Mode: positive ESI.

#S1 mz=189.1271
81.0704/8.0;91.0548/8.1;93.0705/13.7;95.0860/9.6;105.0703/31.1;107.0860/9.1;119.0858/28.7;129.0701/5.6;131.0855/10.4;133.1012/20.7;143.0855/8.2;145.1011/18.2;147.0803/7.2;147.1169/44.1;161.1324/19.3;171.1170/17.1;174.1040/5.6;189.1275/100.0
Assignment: Ion formula C13H17O+; adduct and structure open. Confidence 1.00. It comes off at 4.7 min.
Fragment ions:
81.0704 = C6H9+
91.0548 = C7H7+
93.0705 = C7H9+
95.0860 = C7H11+
105.0703 = C8H9+
107.0860 = C8H11+
119.0858 = C9H11+
129.0701 = C10H9+
131.0855 = C10H11+
133.1012 = C10H13+
143.0855 = C11H11+
145.1011 = C11H13+
147.0803 = C10H11O+
147.1169 = C11H15+
161.1324 = C12H17+
171.1170 = C13H15+
174.1040 = C12H14O+•
189.1275 = precursor

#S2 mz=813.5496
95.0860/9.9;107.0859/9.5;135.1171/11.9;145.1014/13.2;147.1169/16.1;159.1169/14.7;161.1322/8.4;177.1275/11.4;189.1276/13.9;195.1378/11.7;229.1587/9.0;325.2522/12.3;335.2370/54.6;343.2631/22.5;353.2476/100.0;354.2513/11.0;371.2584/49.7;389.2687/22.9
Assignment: Ion formula C48H77O10+; adduct and structure open. Class: Steroids and steroid derivatives. Confidence 0.92. It comes off at 4.7 min.
Structure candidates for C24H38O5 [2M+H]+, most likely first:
CC(CCC(=O)O)C1CCC2C3C(O)C(=O)C4CC(O)CCC4(C)C3CCC12C, p=0.14
other, p=0.86
Fragment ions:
95.0860 = C7H11+
107.0859 = C8H11+
135.1171 = C10H15+
145.1014 = C11H13+
147.1169 = C11H15+
159.1169 = C12H15+
161.1322 = C12H17+
177.1275 = C12H17O+
189.1276 = C13H17O+
195.1378 = C12H19O2+
229.1587 = C16H21O+
325.2522 = C23H33O+
335.2370 = C24H31O+
343.2631 = C23H35O2+
353.2476 = C24H33O2+
371.2584 = C24H35O3+
389.2687 = C24H37O4+

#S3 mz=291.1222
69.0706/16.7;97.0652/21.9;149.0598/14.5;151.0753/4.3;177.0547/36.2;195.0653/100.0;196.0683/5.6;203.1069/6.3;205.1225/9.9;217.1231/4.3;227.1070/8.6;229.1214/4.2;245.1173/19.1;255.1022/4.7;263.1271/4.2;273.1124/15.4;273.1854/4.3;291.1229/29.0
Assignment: Ion C16H19O5+, likely [M+H]+ of C16H18O5; structure open. Confidence 0.81. It comes off at 4.7 min.
Fragment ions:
69.0706 = C5H9+
97.0652 = C6H9O+
149.0598 = C9H9O2+
151.0753 = C9H11O2+
177.0547 = C10H9O3+
195.0653 = C10H11O4+
203.1069 = C13H15O2+
205.1225 = C13H17O2+
217.1231 = C14H17O2+
227.1070 = C15H15O2+
245.1173 = C15H17O3+
255.1022 = C16H15O3+
273.1124 = C16H17O4+
291.1229 = precursor

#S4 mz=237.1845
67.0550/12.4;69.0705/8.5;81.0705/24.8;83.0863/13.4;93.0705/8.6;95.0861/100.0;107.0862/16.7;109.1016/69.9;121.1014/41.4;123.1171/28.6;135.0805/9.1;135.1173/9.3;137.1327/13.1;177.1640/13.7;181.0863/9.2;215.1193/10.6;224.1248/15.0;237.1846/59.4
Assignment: Ion C15H25O2+, likely [M+H]+ of C15H24O2; structure open. Confidence 0.71. It comes off at 4.7 min.
Structure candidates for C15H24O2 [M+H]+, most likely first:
farnesoic acid, CC(C)=CCCC(C)=CCCC(C)=CC(=O)O, p=0.09
Sanghuanglin, C=C1CCCC(C)(C)C1CCC(C)=CC(=O)O, p=0.05
other, p=0.86
Fragment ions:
67.0550 = C5H7+
69.0705 = C5H9+
81.0705 = C6H9+
83.0863 = C6H11+
93.0705 = C7H9+
95.0861 = C7H11+
107.0862 = C8H11+
109.1016 = C8H13+
121.1014 = C9H13+
123.1171 = C9H15+
135.0805 = C9H11O+
135.1173 = C10H15+
137.1327 = C10H17+
177.1640 = C13H21+
237.1846 = precursor

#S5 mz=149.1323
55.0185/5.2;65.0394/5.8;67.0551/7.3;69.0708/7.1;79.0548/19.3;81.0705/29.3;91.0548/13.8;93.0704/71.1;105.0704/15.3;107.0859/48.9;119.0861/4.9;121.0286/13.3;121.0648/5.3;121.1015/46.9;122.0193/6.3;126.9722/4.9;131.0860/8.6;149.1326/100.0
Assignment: Ion formula C11H17+; adduct and structure open. Confidence 1.00. It comes off at 4.8 min.
Fragment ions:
65.0394 = C5H5+
67.0551 = C5H7+
69.0708 = C5H9+
79.0548 = C6H7+
81.0705 = C6H9+
91.0548 = C7H7+
93.0704 = C7H9+
105.0704 = C8H9+
107.0859 = C8H11+
119.0861 = C9H11+
121.1015 = C9H13+
149.1326 = precursor

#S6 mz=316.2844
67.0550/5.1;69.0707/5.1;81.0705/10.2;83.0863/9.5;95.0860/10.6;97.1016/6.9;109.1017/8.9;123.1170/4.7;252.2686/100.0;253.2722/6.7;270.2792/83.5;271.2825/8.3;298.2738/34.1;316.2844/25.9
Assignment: Ion C18H38NO3+, likely [M+H]+ of C18H37NO3; structure open. Confidence 0.99. It comes off at 4.8 min.
Structure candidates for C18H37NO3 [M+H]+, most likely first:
2-amino-3-hydroxyoctadecanoic acid, CCCCCCCCCCCCCCCC(O)C(N)C(=O)O, p=0.30
2-amino-18-hydroxyoctadecanoic acid, NC(CCCCCCCCCCCCCCCCO)C(=O)O, p=0.11
2-amino-12-hydroxyoctadecanoic acid, CCCCCCC(O)CCCCCCCCCC(N)C(=O)O, p=0.06
other, p=0.53
Fragment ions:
67.0550 = C5H7+
69.0707 = C5H9+
81.0705 = C6H9+
83.0863 = C6H11+
95.0860 = C7H11+
97.1016 = C7H13+
109.1017 = C8H13+
123.1170 = C9H15+
252.2686 = C17H34N+
270.2792 = C17H36NO+
298.2738 = C18H36NO2+
316.2844 = precursor

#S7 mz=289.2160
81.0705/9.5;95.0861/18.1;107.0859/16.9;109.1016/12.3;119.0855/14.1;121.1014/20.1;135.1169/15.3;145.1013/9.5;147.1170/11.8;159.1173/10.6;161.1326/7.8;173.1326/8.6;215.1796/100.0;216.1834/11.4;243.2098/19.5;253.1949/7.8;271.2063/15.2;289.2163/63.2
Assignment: Ion formula C19H29O2+; adduct and structure open. Confidence 1.00. It comes off at 4.8 min.
Fragment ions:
81.0705 = C6H9+
95.0861 = C7H11+
107.0859 = C8H11+
109.1016 = C8H13+
119.0855 = C9H11+
121.1014 = C9H13+
135.1169 = C10H15+
145.1013 = C11H13+
147.1170 = C11H15+
159.1173 = C12H15+
161.1326 = C12H17+
173.1326 = C13H17+
215.1796 = C16H23+
253.1949 = C19H25+
271.2063 = C19H27O+
289.2163 = precursor

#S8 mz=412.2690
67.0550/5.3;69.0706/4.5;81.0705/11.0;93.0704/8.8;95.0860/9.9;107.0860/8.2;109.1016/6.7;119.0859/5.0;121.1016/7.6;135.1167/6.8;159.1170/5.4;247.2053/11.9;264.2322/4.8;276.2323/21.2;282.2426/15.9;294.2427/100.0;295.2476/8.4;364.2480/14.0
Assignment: Ion formula C22H38NO6+; adduct and structure open. Confidence 0.97. It comes off at 4.8 min.
Fragment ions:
67.0550 = C5H7+
69.0706 = C5H9+
81.0705 = C6H9+
93.0704 = C7H9+
95.0860 = C7H11+
107.0860 = C8H11+
109.1016 = C8H13+
119.0859 = C9H11+
121.1016 = C9H13+
135.1167 = C10H15+
159.1170 = C12H15+
247.2053 = C17H27O+
264.2322 = C17H30NO+
276.2323 = C18H30NO+
282.2426 = C17H32NO2+
294.2427 = C18H32NO2+
364.2480 = C21H34NO4+

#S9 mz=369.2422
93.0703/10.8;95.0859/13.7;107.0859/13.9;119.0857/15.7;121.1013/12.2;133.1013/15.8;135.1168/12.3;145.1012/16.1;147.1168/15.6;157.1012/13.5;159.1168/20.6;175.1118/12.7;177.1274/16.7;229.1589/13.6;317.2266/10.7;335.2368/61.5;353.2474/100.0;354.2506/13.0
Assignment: Level 3: related to the [M+H-H2O]+ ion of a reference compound, CC(CCC(=O)O)C1CCC2C3C(=O)CC4CC(=O)CCC4(C)C3CCC12C, with -H2 (-2.0157 Da). Ion formula C24H33O3+. The formula is firmer than the structure. It comes off at 4.8 min.
Fragment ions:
107.0859 = C8H11+
119.0857 = C9H11+
121.1013 = C9H13+
133.1013 = C10H13+
135.1168 = C10H15+
145.1012 = C11H13+
147.1168 = C11H15+
157.1012 = C12H13+
159.1168 = C12H15+
175.1118 = C12H15O+
177.1274 = C12H17O+
229.1589 = C16H21O+

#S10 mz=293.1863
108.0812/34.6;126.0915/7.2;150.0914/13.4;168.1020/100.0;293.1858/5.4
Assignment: Ion formula C16H25N2O3+; adduct and structure open. Confidence 0.98. It comes off at 4.9 min.
Fragment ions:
108.0812 = C7H10N+
126.0915 = C7H12NO+
150.0914 = C9H12NO+
168.1020 = C9H14NO2+
293.1858 = precursor

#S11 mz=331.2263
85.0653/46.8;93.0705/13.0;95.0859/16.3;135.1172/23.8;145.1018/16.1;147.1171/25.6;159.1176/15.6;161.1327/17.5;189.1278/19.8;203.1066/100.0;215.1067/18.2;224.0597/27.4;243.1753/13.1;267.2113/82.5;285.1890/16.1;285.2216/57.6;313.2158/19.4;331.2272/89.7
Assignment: Ion formula C21H31O3+; adduct and structure open. Confidence 0.99. It comes off at 4.9 min.
Fragment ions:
85.0653 = C5H9O+
93.0705 = C7H9+
95.0859 = C7H11+
135.1172 = C10H15+
145.1018 = C11H13+
147.1171 = C11H15+
159.1176 = C12H15+
161.1327 = C12H17+
189.1278 = C13H17O+
203.1066 = C13H15O2+
215.1067 = C14H15O2+
243.1753 = C17H23O+
267.2113 = C20H27+
285.2216 = C20H29O+
313.2158 = C21H29O2+
331.2272 = precursor

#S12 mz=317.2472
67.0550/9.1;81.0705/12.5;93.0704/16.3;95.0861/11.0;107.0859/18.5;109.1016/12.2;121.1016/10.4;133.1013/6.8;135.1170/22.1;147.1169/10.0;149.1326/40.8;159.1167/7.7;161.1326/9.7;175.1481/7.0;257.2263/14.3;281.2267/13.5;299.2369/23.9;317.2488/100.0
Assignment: Ion formula C21H33O2+; adduct and structure open. Confidence 1.00. It comes off at 4.9 min.
Fragment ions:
67.0550 = C5H7+
81.0705 = C6H9+
93.0704 = C7H9+
95.0861 = C7H11+
107.0859 = C8H11+
109.1016 = C8H13+
121.1016 = C9H13+
133.1013 = C10H13+
135.1170 = C10H15+
147.1169 = C11H15+
149.1326 = C11H17+
159.1167 = C12H15+
161.1326 = C12H17+
175.1481 = C13H19+
257.2263 = C19H29+
281.2267 = C21H29+
299.2369 = C21H31O+
317.2488 = precursor

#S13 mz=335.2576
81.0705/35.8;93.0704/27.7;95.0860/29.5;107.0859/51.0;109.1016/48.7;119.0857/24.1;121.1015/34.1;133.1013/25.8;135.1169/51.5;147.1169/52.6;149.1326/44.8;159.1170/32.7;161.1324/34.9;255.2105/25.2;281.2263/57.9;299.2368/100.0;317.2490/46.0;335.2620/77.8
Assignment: C21H34O3, [M+H]+: 11-Keto-pregnanediol or an isomer (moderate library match). CC(O)C1CCC2C3CCC4CC(O)CCC4(C)C3C(=O)CC12C. Compound class: Lipids and lipid-like molecules / Steroids and steroid derivatives. It comes off at 4.9 min.
Fragment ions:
95.0860 = C7H11+
107.0859 = C8H11+
109.1016 = C8H13+
119.0857 = C9H11+
121.1015 = C9H13+
133.1013 = C10H13+
135.1169 = C10H15+
147.1169 = C11H15+
149.1326 = C11H17+
159.1170 = C12H15+
161.1324 = C12H17+
255.2105 = C19H27+
281.2263 = C21H29+
299.2368 = C21H31O+
317.2490 = C21H33O2+
335.2620 = precursor

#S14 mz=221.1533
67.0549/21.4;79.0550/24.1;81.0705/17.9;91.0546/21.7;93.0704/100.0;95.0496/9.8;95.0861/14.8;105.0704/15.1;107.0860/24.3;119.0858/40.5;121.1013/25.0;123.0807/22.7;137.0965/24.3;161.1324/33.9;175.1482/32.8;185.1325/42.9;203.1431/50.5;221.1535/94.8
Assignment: Ion formula C14H21O2+; adduct and structure open. Confidence 0.99. It comes off at 5.0 min.
Fragment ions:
67.0549 = C5H7+
79.0550 = C6H7+
81.0705 = C6H9+
91.0546 = C7H7+
93.0704 = C7H9+
95.0496 = C6H7O+
95.0861 = C7H11+
105.0704 = C8H9+
107.0860 = C8H11+
119.0858 = C9H11+
121.1013 = C9H13+
123.0807 = C8H11O+
137.0965 = C9H13O+
161.1324 = C12H17+
175.1482 = C13H19+
185.1325 = C14H17+
203.1431 = C14H19O+
221.1535 = precursor

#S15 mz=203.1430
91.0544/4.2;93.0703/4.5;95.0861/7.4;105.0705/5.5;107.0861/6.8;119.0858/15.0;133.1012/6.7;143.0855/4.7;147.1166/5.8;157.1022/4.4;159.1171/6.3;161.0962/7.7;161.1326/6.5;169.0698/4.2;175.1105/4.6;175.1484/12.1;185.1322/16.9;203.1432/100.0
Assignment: Ion formula C14H19O+; adduct and structure open. Confidence 1.00. It comes off at 5.0 min.
Fragment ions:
91.0544 = C7H7+
93.0703 = C7H9+
95.0861 = C7H11+
105.0705 = C8H9+
107.0861 = C8H11+
119.0858 = C9H11+
133.1012 = C10H13+
143.0855 = C11H11+
147.1166 = C11H15+
157.1022 = C12H13+
159.1171 = C12H15+
161.0962 = C11H13O+
161.1326 = C12H17+
175.1484 = C13H19+
185.1322 = C14H17+
203.1432 = precursor

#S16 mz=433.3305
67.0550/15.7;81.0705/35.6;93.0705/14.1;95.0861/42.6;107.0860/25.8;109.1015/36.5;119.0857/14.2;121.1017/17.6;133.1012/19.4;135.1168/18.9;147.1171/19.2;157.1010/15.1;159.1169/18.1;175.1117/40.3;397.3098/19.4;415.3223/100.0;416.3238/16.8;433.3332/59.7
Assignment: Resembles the [M+H-H2O]+ spectrum of cholestan-6-oxo-3,5-diol (LMST01010126) (CC(C)CCCC(C)C1CCC2C3CC(=O)C4(O)CC(O)CCC4(C)C3CCC12C, m/z 401.3414); the precursor differs by +O2. Ion formula C27H45O4+. Suggests two more oxygens. The scaffold is a hypothesis. It comes off at 5.0 min.
Fragment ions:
67.0550 = C5H7+
81.0705 = C6H9+
93.0705 = C7H9+
95.0861 = C7H11+
107.0860 = C8H11+
109.1015 = C8H13+
119.0857 = C9H11+
121.1017 = C9H13+
133.1012 = C10H13+
135.1168 = C10H15+
147.1171 = C11H15+
157.1010 = C12H13+
159.1169 = C12H15+
175.1117 = C12H15O+
397.3098 = C27H41O2+
415.3223 = C27H43O3+
433.3332 = precursor

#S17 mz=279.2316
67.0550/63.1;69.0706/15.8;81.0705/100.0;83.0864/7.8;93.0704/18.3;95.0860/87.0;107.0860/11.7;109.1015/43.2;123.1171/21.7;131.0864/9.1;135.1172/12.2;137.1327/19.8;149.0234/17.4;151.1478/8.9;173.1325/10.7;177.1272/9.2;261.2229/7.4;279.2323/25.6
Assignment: Ion formula C18H31O2+; adduct and structure open. Class: Fatty Acyls. Confidence 1.00. It comes off at 5.0 min.
Fragment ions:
67.0550 = C5H7+
69.0706 = C5H9+
81.0705 = C6H9+
83.0864 = C6H11+
93.0704 = C7H9+
95.0860 = C7H11+
107.0860 = C8H11+
109.1015 = C8H13+
123.1171 = C9H15+
131.0864 = C10H11+
135.1172 = C10H15+
137.1327 = C10H17+
151.1478 = C11H19+
177.1272 = C12H17O+
279.2323 = precursor

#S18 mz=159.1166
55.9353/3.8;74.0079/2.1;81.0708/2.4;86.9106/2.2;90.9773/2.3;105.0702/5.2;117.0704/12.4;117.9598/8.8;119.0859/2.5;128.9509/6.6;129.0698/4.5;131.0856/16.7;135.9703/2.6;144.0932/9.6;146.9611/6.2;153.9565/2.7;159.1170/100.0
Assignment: Ion formula C12H15+; adduct and structure open. Confidence 1.00. It comes off at 5.0 min.
Fragment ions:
81.0708 = C6H9+
105.0702 = C8H9+
117.0704 = C9H9+
119.0859 = C9H11+
129.0698 = C10H9+
131.0856 = C10H11+
144.0932 = C11H12+•
159.1170 = precursor

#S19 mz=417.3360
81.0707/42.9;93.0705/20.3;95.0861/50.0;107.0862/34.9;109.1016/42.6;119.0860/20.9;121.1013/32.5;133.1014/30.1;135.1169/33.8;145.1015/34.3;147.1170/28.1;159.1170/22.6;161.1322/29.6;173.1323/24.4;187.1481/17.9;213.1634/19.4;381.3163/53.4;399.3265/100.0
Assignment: Ion formula C27H45O3+; adduct and structure open. Class: Steroids and steroid derivatives. Confidence 1.00. It comes off at 5.1 min.
Fragment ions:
81.0707 = C6H9+
93.0705 = C7H9+
95.0861 = C7H11+
107.0862 = C8H11+
109.1016 = C8H13+
119.0860 = C9H11+
121.1013 = C9H13+
133.1014 = C10H13+
135.1169 = C10H15+
145.1015 = C11H13+
147.1170 = C11H15+
159.1170 = C12H15+
161.1322 = C12H17+
173.1323 = C13H17+
187.1481 = C14H19+
213.1634 = C16H21+
381.3163 = C27H41O+
399.3265 = C27H43O2+

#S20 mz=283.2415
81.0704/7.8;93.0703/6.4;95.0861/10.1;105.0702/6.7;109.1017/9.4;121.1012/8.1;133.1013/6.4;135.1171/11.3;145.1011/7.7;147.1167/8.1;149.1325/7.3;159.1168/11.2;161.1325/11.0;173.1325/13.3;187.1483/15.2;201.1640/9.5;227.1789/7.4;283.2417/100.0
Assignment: Ion formula C21H31+; adduct and structure open. Confidence 0.95. It comes off at 5.1 min.
Structure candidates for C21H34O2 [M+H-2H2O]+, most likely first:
C=CC1CCC2C3C(O)CC4CC(O)CCC4(C)C3CCC12C, p=0.13
C=CC1CCC2C3CCC4CC(O)CCC4(C)C3CC(O)C12C, p=0.09
other, p=0.78
Fragment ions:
81.0704 = C6H9+
93.0703 = C7H9+
95.0861 = C7H11+
105.0702 = C8H9+
109.1017 = C8H13+
121.1012 = C9H13+
133.1013 = C10H13+
135.1171 = C10H15+
145.1011 = C11H13+
147.1167 = C11H15+
149.1325 = C11H17+
159.1168 = C12H15+
161.1325 = C12H17+
173.1325 = C13H17+
187.1483 = C14H19+
201.1640 = C15H21+
227.1789 = C17H23+
283.2417 = precursor

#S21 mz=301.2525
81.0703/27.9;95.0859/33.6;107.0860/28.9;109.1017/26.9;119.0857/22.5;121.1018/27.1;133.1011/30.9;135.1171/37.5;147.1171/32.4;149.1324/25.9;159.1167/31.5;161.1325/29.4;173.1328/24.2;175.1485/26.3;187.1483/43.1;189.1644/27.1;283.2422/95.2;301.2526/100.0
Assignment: Ion formula C21H33O+; adduct and structure open. Class: Steroids and steroid derivatives. Confidence 1.00. It comes off at 5.1 min.
Fragment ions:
81.0703 = C6H9+
95.0859 = C7H11+
107.0860 = C8H11+
109.1017 = C8H13+
119.0857 = C9H11+
121.1018 = C9H13+
133.1011 = C10H13+
135.1171 = C10H15+
147.1171 = C11H15+
149.1324 = C11H17+
159.1167 = C12H15+
161.1325 = C12H17+
173.1328 = C13H17+
175.1485 = C13H19+
187.1483 = C14H19+
189.1644 = C14H21+
283.2422 = C21H31+
301.2526 = precursor

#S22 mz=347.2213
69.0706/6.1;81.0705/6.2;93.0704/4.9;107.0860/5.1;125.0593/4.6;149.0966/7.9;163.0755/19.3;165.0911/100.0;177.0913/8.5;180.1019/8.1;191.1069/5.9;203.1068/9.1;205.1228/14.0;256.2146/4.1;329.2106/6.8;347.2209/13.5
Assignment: Ion C21H31O4+, likely [M+H]+ of C21H30O4; structure open. Class: Benzopyrans. Confidence 0.92. It comes off at 5.1 min.
Structure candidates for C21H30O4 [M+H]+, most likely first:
7'-carboxy-alpha-tocotrienol, CC(=CCCC1(C)CCc2c(C)c(O)c(C)c(C)c2O1)CCC(=O)O, p=0.38
CCOC(=O)C(C)=CCCC1(C)CCc2c(C)c(O)c(C)c(C)c2O1, p=0.13
other, p=0.49
Fragment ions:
69.0706 = C5H9+
81.0705 = C6H9+
93.0704 = C7H9+
107.0860 = C8H11+
125.0593 = C7H9O2+
149.0966 = C10H13O+
163.0755 = C10H11O2+
165.0911 = C10H13O2+
177.0913 = C11H13O2+
191.1069 = C12H15O2+
203.1068 = C13H15O2+
205.1228 = C13H17O2+
329.2106 = C21H29O3+
347.2209 = precursor

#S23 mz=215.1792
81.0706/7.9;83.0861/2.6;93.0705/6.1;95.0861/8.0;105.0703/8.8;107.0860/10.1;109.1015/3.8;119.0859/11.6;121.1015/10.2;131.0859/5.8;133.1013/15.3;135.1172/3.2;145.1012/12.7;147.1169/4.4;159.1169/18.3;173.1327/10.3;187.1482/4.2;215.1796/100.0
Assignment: Ion formula C16H23+; adduct and structure open. Confidence 1.00. It comes off at 5.1 min.
Fragment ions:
81.0706 = C6H9+
83.0861 = C6H11+
93.0705 = C7H9+
95.0861 = C7H11+
105.0703 = C8H9+
107.0860 = C8H11+
109.1015 = C8H13+
119.0859 = C9H11+
121.1015 = C9H13+
131.0859 = C10H11+
133.1013 = C10H13+
135.1172 = C10H15+
145.1012 = C11H13+
147.1169 = C11H15+
159.1169 = C12H15+
173.1327 = C13H17+
187.1482 = C14H19+
215.1796 = precursor

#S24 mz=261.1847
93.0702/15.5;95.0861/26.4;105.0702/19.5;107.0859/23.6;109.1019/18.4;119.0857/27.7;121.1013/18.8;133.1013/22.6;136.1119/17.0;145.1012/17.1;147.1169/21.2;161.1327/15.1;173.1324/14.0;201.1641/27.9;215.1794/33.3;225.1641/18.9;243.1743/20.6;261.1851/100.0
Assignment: Ion formula C17H25O2+; adduct and structure open. Confidence 0.99. It comes off at 5.1 min.
Fragment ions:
93.0702 = C7H9+
95.0861 = C7H11+
105.0702 = C8H9+
107.0859 = C8H11+
109.1019 = C8H13+
119.0857 = C9H11+
121.1013 = C9H13+
133.1013 = C10H13+
145.1012 = C11H13+
147.1169 = C11H15+
161.1327 = C12H17+
173.1324 = C13H17+
201.1641 = C15H21+
215.1794 = C16H23+
225.1641 = C17H21+
243.1743 = C17H23O+
261.1851 = precursor

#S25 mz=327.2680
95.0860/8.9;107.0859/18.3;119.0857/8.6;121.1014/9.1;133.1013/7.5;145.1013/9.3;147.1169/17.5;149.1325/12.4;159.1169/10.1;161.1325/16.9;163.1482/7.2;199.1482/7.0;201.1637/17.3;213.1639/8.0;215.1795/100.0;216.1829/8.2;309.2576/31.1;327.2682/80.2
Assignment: Ion formula C23H35O+; adduct and structure open. Confidence 1.00. It comes off at 5.1 min.
Fragment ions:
95.0860 = C7H11+
107.0859 = C8H11+
119.0857 = C9H11+
121.1014 = C9H13+
133.1013 = C10H13+
145.1013 = C11H13+
147.1169 = C11H15+
149.1325 = C11H17+
159.1169 = C12H15+
161.1325 = C12H17+
163.1482 = C12H19+
199.1482 = C15H19+
201.1637 = C15H21+
213.1639 = C16H21+
215.1795 = C16H23+
309.2576 = C23H33+
327.2682 = precursor

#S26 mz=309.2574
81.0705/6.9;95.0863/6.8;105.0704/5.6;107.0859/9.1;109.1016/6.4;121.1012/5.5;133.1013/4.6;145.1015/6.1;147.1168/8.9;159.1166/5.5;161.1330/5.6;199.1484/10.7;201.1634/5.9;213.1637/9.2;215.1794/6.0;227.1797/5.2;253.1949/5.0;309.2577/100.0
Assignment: Ion formula C23H33+; adduct and structure open. This ion alone may not settle the call. Confidence 0.98. It comes off at 5.1 min.
Fragment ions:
81.0705 = C6H9+
95.0863 = C7H11+
105.0704 = C8H9+
107.0859 = C8H11+
109.1016 = C8H13+
121.1012 = C9H13+
133.1013 = C10H13+
145.1015 = C11H13+
147.1168 = C11H15+
159.1166 = C12H15+
161.1330 = C12H17+
199.1484 = C15H19+
201.1634 = C15H21+
213.1637 = C16H21+
215.1794 = C16H23+
227.1797 = C17H23+
253.1949 = C19H25+
309.2577 = precursor

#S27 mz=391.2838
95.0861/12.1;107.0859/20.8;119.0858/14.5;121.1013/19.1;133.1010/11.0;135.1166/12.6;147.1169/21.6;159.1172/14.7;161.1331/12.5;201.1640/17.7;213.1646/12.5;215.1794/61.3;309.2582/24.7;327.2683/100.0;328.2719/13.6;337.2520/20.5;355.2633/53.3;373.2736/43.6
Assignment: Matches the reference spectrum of 12-Ketolithocholic acid. Formula C24H38O4, ion [M+H]+, structure CC(CCC(=O)O)C1CCC2C3CCC4CC(O)CCC4(C)C3CC(=O)C12C. It comes off at 5.1 min.
Fragment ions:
95.0861 = C7H11+
107.0859 = C8H11+
119.0858 = C9H11+
121.1013 = C9H13+
133.1010 = C10H13+
135.1166 = C10H15+
147.1169 = C11H15+
159.1172 = C12H15+
161.1331 = C12H17+
201.1640 = C15H21+
213.1646 = C16H21+
215.1794 = C16H23+
309.2582 = C23H33+
327.2683 = C23H35O+
355.2633 = C24H35O2+
373.2736 = C24H37O3+

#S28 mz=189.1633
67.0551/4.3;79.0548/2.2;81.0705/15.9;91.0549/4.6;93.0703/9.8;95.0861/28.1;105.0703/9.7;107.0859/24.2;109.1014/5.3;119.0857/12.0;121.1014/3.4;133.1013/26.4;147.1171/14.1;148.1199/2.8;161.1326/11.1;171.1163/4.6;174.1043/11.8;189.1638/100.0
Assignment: Ion formula C14H21+; adduct and structure open. Confidence 1.00. It comes off at 5.1 min.
Fragment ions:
67.0551 = C5H7+
79.0548 = C6H7+
81.0705 = C6H9+
91.0549 = C7H7+
93.0703 = C7H9+
95.0861 = C7H11+
105.0703 = C8H9+
107.0859 = C8H11+
109.1014 = C8H13+
119.0857 = C9H11+
121.1014 = C9H13+
133.1013 = C10H13+
147.1171 = C11H15+
161.1326 = C12H17+
189.1638 = precursor

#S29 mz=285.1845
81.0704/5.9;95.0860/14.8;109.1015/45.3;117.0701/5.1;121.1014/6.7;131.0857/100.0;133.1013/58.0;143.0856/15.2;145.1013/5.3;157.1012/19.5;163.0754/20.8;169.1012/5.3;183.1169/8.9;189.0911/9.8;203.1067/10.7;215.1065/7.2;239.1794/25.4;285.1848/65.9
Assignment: Ion formula C19H25O2+; adduct and structure open. Confidence 1.00. It comes off at 5.2 min.
Fragment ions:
81.0704 = C6H9+
95.0860 = C7H11+
109.1015 = C8H13+
117.0701 = C9H9+
121.1014 = C9H13+
131.0857 = C10H11+
133.1013 = C10H13+
143.0856 = C11H11+
145.1013 = C11H13+
157.1012 = C12H13+
163.0754 = C10H11O2+
169.1012 = C13H13+
183.1169 = C14H15+
189.0911 = C12H13O2+
203.1067 = C13H15O2+
215.1065 = C14H15O2+
239.1794 = C18H23+
285.1848 = precursor

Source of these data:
Organism or sample type: Rattus norvegicus
Instrument: Q Exactive
Preparation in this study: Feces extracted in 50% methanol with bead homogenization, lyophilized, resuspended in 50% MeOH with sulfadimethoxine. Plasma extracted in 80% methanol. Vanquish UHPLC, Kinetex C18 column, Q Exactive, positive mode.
Time: time point 3
Extract: methanol-water methanol-water (1:1)
Method: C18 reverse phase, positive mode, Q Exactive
Strain: Sprague Dawley
Latitude and longitude as deposited: 42.06 N, 87.67 W
Sleep: ad libitum
Treatment: prebiotic diet (GOS and polydextrose)
Material: feces
Title: ONR Primary - Stool and Plasma
Tags: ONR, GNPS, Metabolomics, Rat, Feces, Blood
